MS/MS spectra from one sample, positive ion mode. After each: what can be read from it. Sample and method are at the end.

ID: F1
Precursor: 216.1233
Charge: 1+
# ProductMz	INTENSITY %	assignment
198.1124	100	C10H16NO3+ (loss of H2O)
138.0910	35	C8H12NO+ (loss of C2H6O3)
216.1232	22	C10H18NO4+ (precursor)
152.1065	19	C9H14NO+ (loss of CH2O2 + H2O)
84.0808	16	C5H10N+
70.0655	9	C4H8N+
116.0703	7	C5H10NO2+
72.0810	7	C4H10N+
74.0603	5	C3H8NO+
84.0444	5	C4H6NO+
100.0758	4	C5H10NO+
ID: C10H18NO4+; most likely C10H17NO4 as [M+H]+. No structure assigned. (p = 0.91). Eluted at 37 s.

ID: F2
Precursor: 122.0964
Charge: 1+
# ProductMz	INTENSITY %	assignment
105.0699	100	C8H9+ (loss of NH3)
97.0076	27
95.0491	15
122.0962	15	C8H12N+ (precursor)
62.9293	6
116.9661	4
106.0727	3
99.0033	3
67.0545	3
104.0571	3
78.9972	3
93.0702	2
94.0646	2
120.0233	2
79.0543	2
53.0391	2
100.0243	2
ID: Ion formula C8H12N+; adduct and structure open. Class: Benzene and substituted derivatives. (p = 1.00). Eluted at 40 s.

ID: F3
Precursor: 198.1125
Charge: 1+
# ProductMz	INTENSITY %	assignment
198.1120	100	C10H16NO3+ (precursor)
138.0913	49	C8H12NO+ (loss of C2H4O2)
152.1069	18	C9H14NO+ (loss of CH2O2)
180.1015	5	C10H14NO2+ (loss of H2O)
100.0756	4	C5H10NO+ (loss of C5H6O2)
70.0653	4	C4H8N+
112.0757	3	C6H10NO+ (loss of C4H6O2)
81.0335	3	C5H5O+
74.0966	3	C4H12N+
97.0758	2
139.0946	2
84.0444	1
86.0963	1
ID: Ion formula C10H16NO3+; adduct and structure open. (p = 1.00). Eluted at 37 s.

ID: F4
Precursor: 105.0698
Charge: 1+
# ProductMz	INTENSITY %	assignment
105.0699	100	C8H9+ (precursor)
79.0544	25	C6H7+ (loss of C2H2)
103.0542	18
95.0491	3
53.0391	3	C4H5+ (loss of C4H4)
60.0812	1
80.0576	1
51.0234	1
77.0387	1
81.0336	1
ID: Ion formula C8H9+; adduct and structure open. (p = 1.00). Eluted at 39 s.

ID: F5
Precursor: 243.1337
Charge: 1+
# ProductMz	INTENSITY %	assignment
86.0965	100	C5H12N+
84.0445	77	C4H6NO+
197.1290	52	C10H17N2O2+ (loss of CH2O2)
132.1018	51	C6H14NO2+
243.1335	48	C11H19N2O4+ (precursor)
83.0606	6	C4H7N2+
141.0658	6	C6H9N2O2+
70.0653	5	C4H8N+
153.0521	5
82.0656	5	C5H8N+
188.0820	5
103.9598	5
61.9284	4
70.9304	3
57.9805	3
57.9011	3
ID: Ion formula C11H19N2O4+; adduct and structure open. Class: Carboxylic acids and derivatives. (p = 1.00). Eluted at 39 s.

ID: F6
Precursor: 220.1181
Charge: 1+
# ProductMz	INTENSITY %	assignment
90.0549	100	C3H8NO2+
202.1073	31	C9H16NO4+ (loss of H2O)
184.0968	27	C9H14NO3+ (loss of 2 H2O)
220.1188	24	C9H18NO5+ (precursor)
124.0758	17	C7H10NO+ (loss of C2H8O4)
116.0342	16	C4H6NO3+ (*C(O)=NCCC(=O)O)
85.0648	9	C5H9O+
72.0447	9	C3H6NO+
103.0754	7	C5H11O2+ (*C(O)C(C)(C)CO)
98.0237	7	C4H4NO2+
142.0863	5	C7H12NO2+ (loss of C2H6O3)
86.0965	5	C5H12N+
150.0912	5
114.0664	5
60.0449	4
69.0700	4	C5H9+
132.1021	2
59.0495	2	C3H7O+
203.1109	2
ID: Level 2: pantothenic acid | C9H17NO5 | [M+H]+ | CC(C)(CO)C(O)C(O)=NCCC(=O)O. (Organic oxygen compounds / Organooxygen compounds). Eluted at 36 s.

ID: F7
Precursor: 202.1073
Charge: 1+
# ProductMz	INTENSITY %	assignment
202.1070	100	C9H16NO4+ (precursor)
184.0966	38	C9H14NO3+ (loss of H2O)
142.0861	38	C7H12NO2+ (loss of C2H4O2)
124.0759	25	C7H10NO+ (loss of C2H6O3)
116.0344	24	C4H6NO3+ (loss of C5H10O)
98.0237	24	C4H4NO2+
156.1378	17
86.0965	17	C5H12N+
72.0446	12	C3H6NO+
73.0286	11	C3H5O2+
160.0966	11	C7H14NO3+ (loss of C2H2O)
85.0648	9	C5H9O+
95.0489	9	C6H7O+
100.0394	5	C4H6NO2+
69.0702	5	C5H9+
57.0702	4	C4H9+
70.0290	4	C3H4NO+
146.0812	4	C6H12NO3+ (loss of C3H4O)
72.0809	4	C4H10N+
156.1021	4	C8H14NO2+ (loss of CH2O2)
173.1287	3
166.0868	3	C9H12NO2+ (loss of 2 H2O)
96.0808	3	C6H10N+
70.0654	2	C4H8N+
102.0548	2	C4H8NO2+
156.0652	2	C7H10NO3+ (loss of C2H6O)
84.0807	2	C5H10N+
60.0449	2	C2H6NO+
ID: Ion formula C9H16NO4+; adduct and structure open. Class: Organooxygen compounds. (p = 1.00). Eluted at 34 s.

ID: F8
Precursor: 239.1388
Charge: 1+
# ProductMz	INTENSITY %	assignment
239.1391	100	C12H19N2O3+ (precursor)
58.0656	29	C3H8N+
101.0596	14	C5H9O2+
84.0807	12	C5H10N+
194.0800	12
140.0341	12	C6H6NO3+ (loss of C6H13N)
122.0598	9	C7H8NO+
139.0966	7
204.1455	7
ID: Ion formula C12H19N2O3+; adduct and structure open. (p = 0.99). Eluted at 34 s.

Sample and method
Source: Rattus
MS platform: Q Exactive
Preparation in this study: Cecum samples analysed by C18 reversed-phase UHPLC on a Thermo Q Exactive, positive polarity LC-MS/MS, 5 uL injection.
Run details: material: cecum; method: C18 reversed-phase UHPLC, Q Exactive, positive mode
Title: SEED - Rat Cecum
